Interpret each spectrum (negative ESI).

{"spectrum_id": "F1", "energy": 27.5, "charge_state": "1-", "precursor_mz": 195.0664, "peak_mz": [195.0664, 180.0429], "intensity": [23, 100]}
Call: Ion C10H11O4-, likely [M-H]- of C10H12O4; structure open.
Possible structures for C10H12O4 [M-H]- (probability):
Xanthoxylin, COc1cc(O)c(C(C)=O)c(OC)c1 (0.37)
Ethyl vanillate, CCOC(=O)c1ccc(O)c(OC)c1 (0.09)
2,4'-dihydroxy-3'-methoxypropiophenone, COc1cc(C(=O)C(C)O)ccc1O (0.04)
none of these (0.50)
Peaks:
180.0429 C9H8O4-•
195.0664 C10H11O4- (precursor)

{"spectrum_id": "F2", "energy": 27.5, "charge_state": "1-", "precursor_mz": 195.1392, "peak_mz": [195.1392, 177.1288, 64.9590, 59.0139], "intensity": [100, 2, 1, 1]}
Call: Ion formula C12H19O2-; adduct and structure open.
Peaks:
59.0139 C2H3O2-
177.1288 C12H17O-
195.1392 C12H19O2- (precursor)

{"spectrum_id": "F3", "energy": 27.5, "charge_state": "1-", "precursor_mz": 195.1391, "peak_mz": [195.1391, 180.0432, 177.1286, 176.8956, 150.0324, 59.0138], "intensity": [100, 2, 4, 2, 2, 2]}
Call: Ion formula C12H19O2-; adduct and structure open.
Peaks:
59.0138 C2H3O2-
177.1286 C12H17O-
195.1391 C12H19O2- (precursor)

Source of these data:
Study organism: Coptis chinensis
Instrument: Q Exactive
Project: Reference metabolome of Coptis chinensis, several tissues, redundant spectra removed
